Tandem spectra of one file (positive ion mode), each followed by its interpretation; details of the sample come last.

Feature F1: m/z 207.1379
67.0548	934	C5H7+ loss of C8H12O2
79.0547	779	C6H7+ loss of C7H12O2
81.0339	713	C5H5O+ loss of C8H14O
81.0703	999	C6H9+ loss of C7H10O2
91.0546	856	C7H7+ loss of C6H12O2
93.0702	915	C7H9+ loss of C6H10O2
95.0495	492	C6H7O+ loss of C7H12O
95.0858	925	C7H11+ loss of C6H8O2
105.0701	656	C8H9+ loss of C5H10O2
107.0858	495	C8H11+ loss of C5H8O2
-> The ion is best explained as C13H19O2+. Retention time: 0.1 min.

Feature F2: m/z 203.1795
67.0548	393	C5H7+ loss of C10H16
79.0547	396	C6H7+ loss of C9H16
81.0703	363	C6H9+ loss of C9H14
91.0546	999	C7H7+ loss of C8H16
93.0702	380	C7H9+ loss of C8H14
105.0701	635	C8H9+ loss of C7H14
119.0856	383	C9H11+ loss of C6H12
121.1011	287	C9H13+ loss of C6H10
133.1010	370	C10H13+ loss of C5H10
203.1792	575	C15H23+ (precursor)
-> Level 4: C15H23+. Retention time: 0.1 min.

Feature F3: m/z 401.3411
57.0705	259	C4H9+
67.0548	330	C5H7+
69.0704	356	C5H9+
81.0703	706	C6H9+
93.0701	286	C7H9+
95.0858	657	C7H11+
105.0700	267	C8H9+
107.0857	266	C8H11+
109.1014	363	C8H13+
401.3401	999	C27H45O2+ (precursor)
-> Composition C27H45O2+; not identified further. Class: Steroids and steroid derivatives. (p = 1.00). Retention time: 0.1 min.

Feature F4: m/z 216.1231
55.0549	209	C4H7+ loss of C6H11NO4
81.0703	222	C6H9+ loss of C4H9NO4
91.0545	309	C7H7+ loss of C3H11NO4
95.0858	362	C7H11+ loss of C3H7NO4
105.0701	225	C8H9+ loss of C2H9NO4
126.0914	353	C7H12NO+ loss of C3H6O3
198.1122	355	C10H16NO3+ loss of H2O
199.0137	284
200.1279	252
216.1225	999	C10H18NO4+ (precursor)
-> Composition C10H18NO4+; not identified further. (p = 1.00). Retention time: 0.1 min.

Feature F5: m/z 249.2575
67.0548	905	C5H7+ loss of C13H26
79.0547	429	C6H7+ loss of C12H26
81.0703	929	C6H9+ loss of C12H24
91.0545	341
93.0702	494	C7H9+ loss of C11H24
95.0858	999	C7H11+ loss of C11H22
107.0857	342	C8H11+ loss of C10H22
109.1014	426	C8H13+ loss of C10H20
121.1012	319	C9H13+ loss of C9H20
230.1383	333
-> Composition C18H33+; not identified further. (p = 1.00). Retention time: 0.1 min.

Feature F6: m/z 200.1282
55.0549	712	C4H7+ loss of C6H11NO3
57.0706	544	C4H9+ loss of C6H9NO3
67.0548	396	C5H7+ loss of C5H11NO3
69.0704	999	C5H9+ loss of C5H9NO3
81.0703	546	C6H9+ loss of C4H9NO3
83.0860	453	C6H11+ loss of C4H7NO3
91.0545	436	C7H7+ loss of C3H11NO3
117.0699	422	C9H9+ loss of CH9NO3
154.1588	575
200.1280	758	C10H18NO3+ (precursor)
-> Composition C10H18NO3+; not identified further. (p = 0.91). Retention time: 0.1 min.

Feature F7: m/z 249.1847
67.0548	681	C5H7+ loss of C11H18O2
79.0547	545	C6H7+ loss of C10H18O2
81.0703	947	C6H9+ loss of C10H16O2
93.0702	618	C7H9+ loss of C9H16O2
95.0858	999	C7H11+ loss of C9H14O2
107.0857	449	C8H11+ loss of C8H14O2
109.1014	438	C8H13+ loss of C8H12O2
121.1012	604	C9H13+ loss of C7H12O2
135.1167	439	C10H15+ loss of C6H10O2
247.2416	645
-> Composition C16H25O2+; not identified further. (p = 1.00). Retention time: 0.1 min.

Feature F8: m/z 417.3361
57.0706	406	C4H9+
67.0548	400	C5H7+
69.0705	535	C5H9+
71.0861	334	C5H11+
81.0703	999	C6H9+
93.0702	407	C7H9+
95.0858	948	C7H11+
107.0858	327	C8H11+
109.1013	643	C8H13+
398.3411	358
-> Composition C27H45O3+; not identified further. (p = 1.00). Retention time: 0.1 min.

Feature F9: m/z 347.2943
67.0548	669	C5H7+
69.0704	490	C5H9+
79.0547	457	C6H7+
81.0703	999	C6H9+
93.0701	569	C7H9+
95.0858	844	C7H11+
109.1014	431	C8H13+
121.1012	517	C9H13+
135.1168	398	C10H15+
347.2929	460	C23H39O2+ (precursor)
-> Composition C23H39O2+; not identified further. (p = 0.99). Retention time: 0.2 min.

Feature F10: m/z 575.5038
55.0550	335	C4H7+
57.0706	652	C4H9+
67.0548	834	C5H7+
69.0704	267	C5H9+
71.0861	317	C5H11+
81.0703	949	C6H9+
83.0858	355	C6H11+
93.0702	288	C7H9+
95.0859	717	C7H11+
575.5025	999	C37H67O4+ (precursor)
-> Ion C37H67O4+, likely [M+H-H2O]+ of C37H68O5; structure open. Class: Glycerolipids. (p = 0.93). Retention time: 0.2 min.

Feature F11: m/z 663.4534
57.0705	666
327.0773	999	C18H16O4P+
383.1395	656	C22H24O4P+
439.2023	689	C26H32O4P+
495.2622	477
496.2657	129
551.3275	596	C34H48O4P+ loss of C8H16
552.3308	260
607.3903	513	C38H56O4P+ loss of C4H8
608.3929	288
-> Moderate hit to Tris(2,4-di-tert-butylphenyl)phosphate, O(c1ccc(C(C)(C)C)cc1C(C)(C)C)P(=O)(Oc1ccc(C(C)(C)C)cc1C(C)(C)C)Oc1ccc(C(C)(C)C)cc1C(C)(C)C; C42H63O4P as [M+H]+. The formula is firmer than the structure. Belongs to Organic phosphoric acids and derivatives. Retention time: 0.2 min.

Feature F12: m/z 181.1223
55.0549	527	C4H7+ loss of C7H10O2
67.0548	884	C5H7+ loss of C6H10O2
79.0547	970	C6H7+ loss of C5H10O2
81.0703	999	C6H9+ loss of C5H8O2
93.0702	774	C7H9+ loss of C4H8O2
95.0858	751	C7H11+ loss of C4H6O2
108.0446	860
121.1012	553	C9H13+ loss of C2H4O2
152.0706	535
181.1217	857	C11H17O2+ (precursor)
-> Composition C11H17O2+; not identified further. (p = 1.00). Retention time: 0.2 min.

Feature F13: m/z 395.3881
55.0549	577	C4H7+
57.0706	999	C4H9+
67.0548	576	C5H7+
69.0704	845	C5H9+
71.0861	721	C5H11+
81.0703	850	C6H9+
83.0860	627	C6H11+
95.0859	823	C7H11+
97.1014	551	C7H13+
109.1013	490	C8H13+
-> Composition C26H51O2+; not identified further. (p = 0.98). Retention time: 0.2 min.

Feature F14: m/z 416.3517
57.0706	317	C4H9+
67.0548	418	C5H7+
69.0704	478	C5H9+
81.0703	933	C6H9+
83.0860	382	C6H11+
93.0703	420	C7H9+
95.0859	999	C7H11+
105.0701	420	C8H9+
109.1013	568	C8H13+
416.3539	348	C27H46NO2+ (precursor)
-> Composition C27H46NO2+; not identified further. (p = 1.00). Retention time: 0.2 min.

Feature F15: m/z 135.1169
67.0548	384	C5H7+ loss of C5H8
79.0547	811	C6H7+ loss of C4H8
81.0703	527	C6H9+ loss of C4H6
91.0545	999	C7H7+ loss of C3H8
93.0702	808	C7H9+ loss of C3H6
95.0857	216	C7H11+ loss of C3H4
105.0700	273	C8H9+ loss of C2H6
107.0857	372	C8H11+ loss of C2H4
119.0355	226
135.1167	496	C10H15+ (precursor)
-> Composition C10H15+; not identified further. (p = 1.00). Retention time: 0.2 min.

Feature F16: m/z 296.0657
60.0814	32
71.0735	22
86.0967	195	C5H12N+
104.1072	999	C5H14NO+ choline
105.1105	56
236.9918	339	C5H11KO6P+ loss of C3H9N
296.0650	482	C8H20KNO6P+ (precursor)
-> Glycero-3-phosphocholine, C[N+](C)(C)CCOP(=O)([O-])OCC(O)CO; C8H20NO6P, [M+K]+. No standard was run. (p = 0.95). Retention time: 0.2 min.
Possible structures for C8H20NO6P [M+K]+ (probability): 95% Glycero-3-phosphocholine, C[N+](C)(C)CCOP(=O)([O-])OCC(O)CO; 5% something else

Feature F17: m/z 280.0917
60.0814	45	C3H10N+
84.0811	102
86.0968	248	C5H12N+ loss of C3H8NaO6P
104.1072	809	C5H14NO+ loss of C3H6NaO5P
105.1103	52
128.0705	43
162.1123	297
221.0181	999	C5H11NaO6P+ loss of C3H9N
222.0216	52
280.0914	746	C8H20NNaO6P+ (precursor)
-> [M+Na]+ of C8H20NO6P. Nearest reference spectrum Glycero-3-phosphocholine, [O-]P(=O)(OCC[N+](C)(C)C)OCC(O)CO; the fit is partial, so an isomer is as likely. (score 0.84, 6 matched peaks). Retention time: 0.3 min.

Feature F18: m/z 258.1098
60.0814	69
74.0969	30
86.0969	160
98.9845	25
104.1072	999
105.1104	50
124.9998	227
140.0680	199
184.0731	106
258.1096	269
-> Unassigned. Retention time: 0.3 min.

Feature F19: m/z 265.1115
70.0657	21
81.0452	109	C4H5N2+ loss of C8H12N2OS
104.1072	83
118.0864	29
122.0713	999	C6H8N3+ loss of C6H9NOS
123.0749	53
134.0324	61
144.0476	263	C6H10NOS+ loss of C6H7N3
265.1116	20	C12H17N4OS+ (precursor)
-> Composition C12H17N4OS+; not identified further. (p = 1.00). Retention time: 0.3 min.

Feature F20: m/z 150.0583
56.0502	999	C3H6N+ loss of C2H6O2S
61.0113	564	C2H5S+ loss of C3H7NO2
84.0448	273	C4H6NO+ loss of CH6OS
85.0845	165
87.0266	102	C4H7S+ loss of CH5NO2
102.0552	282	C4H8NO2+ loss of CH4S
104.0530	754	C4H10NS+ loss of CH2O2
128.0191	154
133.0317	523	C5H9O2S+ loss of NH3
150.0571	116	C5H12NO2S+ (precursor)
-> [M+H]+ of Methionine (C5H11NO2S); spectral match. CSCCC(N)C(=O)O. Class: Organic acids and derivatives / Carboxylic acids and derivatives. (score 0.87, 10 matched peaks). Retention time: 0.3 min.

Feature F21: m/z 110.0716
56.0502	69	C3H6N+ loss of C2H2N2
68.9827	58
82.0530	104
83.0608	711	C4H7N2+ loss of HCN
86.9931	97
93.0451	413	C5H5N2+ loss of NH3
95.0243	110
100.0246	83
105.0035	94
110.0714	999	C5H8N3+ (precursor)
-> Composition C5H8N3+; not identified further. May be an in-source fragment. (p = 1.00). Retention time: 0.3 min.

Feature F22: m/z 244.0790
70.0657	133	C4H8N+ loss of C4H7NaO6
72.0813	69	C4H10N+ loss of C4H5NaO6
84.0812	122	C5H10N+ loss of C3H5NaO6
100.0759	104	C5H10NO+ loss of C3H5NaO5
102.0915	39
104.1072	162	C5H14NO+ loss of C3HNaO5
112.0506	999
117.1023	57
226.0685	54	C8H13NNaO5+ loss of H2O
244.0785	385	C8H15NNaO6+ (precursor)
-> Ion C8H15NNaO6+, likely [M+Na]+ of C8H15NO6; structure open. Class: Organooxygen compounds. (p = 0.94). Retention time: 0.3 min.
Possible structures for C8H15NO6 [M+Na]+ (probability): 8% N-acetylglucosamine, CC(=O)NC1C(O)OC(CO)C(O)C1O; 7% N-Acetyl-D-Mannosamine, CC(=O)NC(C=O)C(O)C(O)C(O)CO; 85% something else

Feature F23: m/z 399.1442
56.0502	169	C3H6N+
70.0657	198
97.0287	797	C5H5O2+
102.0552	339	C4H8NO2+
116.0707	129
133.0971	166
136.0617	959
137.0459	138
250.0930	999	C10H12N5O3+ loss of C5H11NO2S
298.0961	203	C11H16N5O3S+ loss of C4H7NO2
-> Putatively S-adenosyl-L-methionine (C15H23N6O5S, [M]+): C[S+](CCC(N)C(=O)O)CC1OC(n2cnc3c(N)ncnc32)C(O)C1O. Retention time: 0.3 min.

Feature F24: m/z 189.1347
60.0814	126	C3H10N+ loss of C4H7N3O2
70.0657	615	C4H8N+ loss of C3H9N3O2
72.0813	648	C4H10N+ loss of C3H7N3O2
74.0718	148
84.0812	999	C5H10N+ loss of C2H7N3O2
100.0760	173	C5H10NO+ loss of C2H7N3O
116.0707	193	C5H10NO2+ loss of C2H7N3
126.0913	275
130.0862	297	C6H12NO2+ loss of CH5N3
189.1348	236	C7H17N4O2+ (precursor)
-> Composition C7H17N4O2+; not identified further. (p = 0.99). Retention time: 0.3 min.

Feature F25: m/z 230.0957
60.0814	344	C3H10N+ protonated trimethylamine
68.0500	89	C4H6N+ loss of C5H10N2O2S
69.0578	118
70.0656	85
100.0218	84	C4H6NS+ loss of C5H10N2O2
112.0506	63
127.0324	999	C5H7N2S+ loss of C4H9NO2
128.0364	45
186.1057	446	C8H16N3S+ loss of CO2
230.0953	232	C9H16N3O2S+ (precursor)
-> [M+H]+, C9H15N3O2S, C[N+](C)(C)C(Cc1c[nH]c(=S)[nH]1)C(=O)[O-], Ergothioneine [level 2]. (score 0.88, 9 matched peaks). Retention time: 0.3 min.

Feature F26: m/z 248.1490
72.0813	346	C4H10N+ loss of C7H12O5
84.0812	181	C5H10N+ loss of C6H12O5
85.0288	999	C4H5O2+ loss of C7H17NO3
104.1072	428	C5H14NO+ loss of C6H8O4
118.0863	459	C5H12NO2+ loss of C6H10O3
129.0032	121
147.0136	125
189.0241	145
232.1176	119	C10H18NO5+ loss of CH4
248.1487	550	C11H22NO5+ (precursor)
-> acylcarnitine; CAR 4:0;O; C11H21NO5; [M+H]+. The places of the oxygens and of any double bond are not determined. Retention time: 0.4 min.

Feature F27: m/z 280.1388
72.0813	365	C4H10N+
81.0339	202	C5H5O+ loss of C6H17NO6
84.0812	405	C5H10N+ loss of C6H12O7
104.1072	202	C5H14NO+ loss of C6H8O6
118.0863	173	C5H12NO2+ loss of C6H10O5
162.1123	331	C7H16NO3+ loss of C4H6O4
216.1226	417	C10H18NO4+ loss of CH2O2 + H2O
221.0180	208
244.1176	298	C11H18NO5+ loss of 2 H2O
262.1277	999	C11H20NO6+ loss of H2O
-> Ion C11H22NO7+, likely [M+H]+ of C11H21NO7; structure open. Class: Carboxylic acids and derivatives. (p = 0.97). Retention time: 0.4 min.
Possible structures for C11H21NO7 [M+H]+ (probability): 8% N-(1-Deoxy-1-fructosyl)valine, CC(C)C(NCC1(O)OC(CO)C(O)C1O)C(=O)O; 6% N-(1-deoxy-fructopyranos-1-yl)-valine betaine, CC(C)C(NCC1(O)OCC(O)C(O)C1O)C(=O)O; 86% something else

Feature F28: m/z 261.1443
58.0658	117	C3H8N+
84.0812	208	C5H10N+ loss of C6H11NO5
85.0288	304	C4H5O2+ loss of C7H16N2O3
86.0968	330	C5H12N+ loss of C6H9NO5
104.1072	259	C5H14NO+ loss of C6H7NO4
118.0863	117	C5H12NO2+ loss of C6H9NO3
130.0499	117	C5H8NO3+ loss of C6H13NO2
147.0762	155	C5H11N2O3+ loss of C6H10O2
215.1386	481	C10H19N2O3+ loss of CH2O2
261.1438	999	C11H21N2O5+ (precursor)
-> Composition C11H21N2O5+; not identified further. Class: Carboxylic acids and derivatives. (p = 0.99). Retention time: 0.4 min.
Possible structures for C11H20N2O5 [M+H]+ (probability): 11% gamma-Glu-Ile, CCC(C)C(NC(=O)CCC(N)C(=O)O)C(=O)O; 5% gamma-Glutamylleucine, CC(C)CC(NC(=O)CCC(N)C(=O)O)C(=O)O; 84% something else

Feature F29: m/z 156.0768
82.0529	22
83.0608	71	C4H7N2+ loss of C2H3NO2
93.0450	51	C5H5N2+ loss of CH5NO2
95.0607	63	C5H7N2+ loss of CH3NO2
110.0714	999	C5H8N3+ histidine immonium
111.0748	59
112.0758	27
154.0862	33
156.0766	156	C6H10N3O2+ (precursor)
-> Neutral formula C6H9N3O2 ([M+H]+); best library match histidine, SMILES NC(Cc1cnc[nH]1)C(=O)O. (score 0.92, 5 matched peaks). Retention time: 0.4 min.

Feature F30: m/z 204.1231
60.0451	408	C2H6NO+ loss of C7H12O3
60.0814	192	C3H10N+ loss of C6H8O4
70.0657	401	C4H8N+ loss of C5H10O4
84.0448	222	C4H6NO+ loss of C5H12O3
85.0288	557	C4H5O2+ loss of C5H13NO2
86.0968	219	C5H12N+ loss of C4H6O4
102.0553	161	C4H8NO2+ loss of C5H10O2
116.0707	207	C5H10NO2+ loss of C4H8O2
158.1174	999	C8H16NO2+ loss of CH2O2
204.1200	227
-> Composition C9H18NO4+; not identified further. (p = 0.98). Retention time: 0.4 min.

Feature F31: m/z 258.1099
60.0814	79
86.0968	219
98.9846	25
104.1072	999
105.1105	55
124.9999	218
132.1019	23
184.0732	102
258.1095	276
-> No annotation. Retention time: 0.4 min.

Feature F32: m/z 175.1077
70.0657	292	C4H8N+ loss of C3H7NO3
72.0813	999	C4H10N+ loss of C3H5NO3
84.0448	578	C4H6NO+ loss of C3H9NO2
86.0063	178
86.0968	332	C5H12N+ loss of C2H3NO3
118.0863	184	C5H12NO2+ loss of C2H3NO
128.0705	259	C6H10NO2+ loss of CH5NO
128.1069	385
129.1021	180	C6H13N2O+ loss of CH2O2
130.0321	284
-> Ion C7H15N2O3+, likely [M+H]+ of C7H14N2O3; structure open. Class: Carboxylic acids and derivatives. (p = 0.82). Retention time: 0.5 min.
Possible structures for C7H14N2O3 [M+H]+ (probability): 20% Gly-Val, CC(C)C(NC(=O)CN)C(=O)O; 80% something else

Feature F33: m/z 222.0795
85.0288	718	C4H5O2+ loss of C4H11NO2S
99.0443	126	C5H7O2+ loss of C3H9NO2S
104.1072	743	C5H14NO+ loss of C3H2O3S
130.0650	183
145.0493	999	C6H9O4+ loss of C2H7NS
157.0758	122
158.0599	215
158.1173	211	C8H16NO2+ loss of O2S
175.0864	273
205.0527	293	C8H13O4S+ loss of NH3
-> Best ion formula, uncertain: C8H16NO4S+. (p = 0.70). Retention time: 0.5 min.

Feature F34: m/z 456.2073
70.0657	361	C4H8N+
74.0064	293
85.0288	293	C4H5O2+
86.0968	670	C5H12N+
132.1018	407	C6H14NO2+
230.1380	323	C11H20NO4+
258.1329	324	C12H20NO5+ loss of C6H14O7
276.1434	999	C12H22NO6+ loss of C6H12O6
326.0466	344
438.1960	443	C18H32NO11+ loss of H2O
-> Ion C18H34NO12+, likely [M+H]+ of C18H33NO12; structure open. (p = 0.92). Retention time: 0.5 min.
Possible structures for C18H33NO12 [M+H]+ (probability): 10% CC(C)CC(NCC1(O)OC(CO)C(OC2OC(CO)C(O)C(O)C2O)C1O)C(=O)O; 8% CC(C)CC(NCC1(O)OCC(O)C(OC2OC(CO)C(O)C(O)C2O)C1O)C(=O)O; 82% something else

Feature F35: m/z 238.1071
86.0968	265	C5H12N+ loss of C7H4O4
91.0545	213	C7H7+ loss of C5H9NO4
120.0810	242	C8H10N+ loss of C4H6O4
136.0756	615	C8H10NO+ loss of C4H6O3
144.0806	207	C10H10N+ loss of C2H6O4
146.0598	186	C9H8NO+ loss of C3H8O3
165.0540	152	C9H9O3+ loss of C3H7NO
182.0810	244	C9H12NO3+ loss of C3H4O
192.1016	999	C11H14NO2+ loss of CH2O2
238.1067	337	C12H16NO4+ (precursor)
-> Ion C12H16NO4+, likely [M+H]+ of C12H15NO4; structure open. (p = 0.91). Retention time: 0.5 min.
Possible structures for C12H15NO4 [M+H]+ (probability): 10% 3-(4-hydroxyphenyl)-2-(propanoylamino)propanoic acid, CCC(=O)NC(Cc1ccc(O)cc1)C(=O)O; 90% something else

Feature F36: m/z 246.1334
70.0657	484	C4H8N+ loss of C7H12O5
72.0813	775	C4H10N+ loss of C7H10O5
84.0448	321	C4H6NO+ loss of C7H14O4
85.0288	626	C4H5O2+ loss of C7H15NO3
86.0968	679	C5H12N+ loss of C6H8O5
87.0318	382
131.0577	336
200.1278	999	C10H18NO3+ loss of CH2O2
228.1225	804	C11H18NO4+ loss of H2O
246.1328	889	C11H20NO5+ (precursor)
-> acylcarnitine; CAR 4:1;O; C11H19NO5; [M+H]+. Retention time: 0.5 min.

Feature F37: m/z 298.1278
86.0968	272	C5H12N+
91.0545	330	C7H7+
120.0808	457	C8H10N+ loss of C6H10O6
132.0807	331	C9H10N+ loss of C5H10O6
136.0616	632	C4H10NO4+ loss of C10H10O2
166.0723	963	C5H12NO5+ loss of C9H8O
202.1072	735	C9H16NO4+ loss of C5H4O2
234.1120	590	C13H16NO3+ loss of CH2O2 + H2O
262.1068	550	C14H16NO4+ loss of 2 H2O
280.1173	999	C14H18NO5+ loss of H2O
-> Ion C14H20NO6+, likely [M+H]+ of C14H19NO6; structure open. (p = 0.92). Retention time: 0.5 min.
Possible structures for C14H19NO6 [M+H]+ (probability): 17% O=C(O)C(Cc1ccccc1)NCC(=O)C(O)C(O)CO; 14% O=C(O)C(Cc1ccccc1)NCC1(O)OCC(O)C1O; 69% something else

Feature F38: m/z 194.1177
58.0658	201	C3H8N+ loss of C8H8O2
70.0657	194	C4H8N+ loss of C7H8O2
107.0494	158	C7H7O+ loss of C4H9NO
120.0809	186	C8H10N+ loss of C3H6O2
135.0440	769	C8H7O2+ loss of C3H9N
136.0757	212	C8H10NO+ loss of C3H6O
148.0755	223	C9H10NO+ loss of C2H6O
152.0704	170	C8H10NO2+ loss of C3H6
172.9522	172
194.1174	999	C11H16NO2+ (precursor)
-> Composition C11H16NO2+; not identified further. (p = 0.99). Retention time: 0.5 min.

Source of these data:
Source: Mus musculus
MS platform: Q Exactive Plus
Strain: C3H/HeJ
Method: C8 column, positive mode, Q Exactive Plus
Time: 17 days after infection
Treatment: infected, vehicle (water)
Health: acute Chagas disease
Material: liver
Dataset: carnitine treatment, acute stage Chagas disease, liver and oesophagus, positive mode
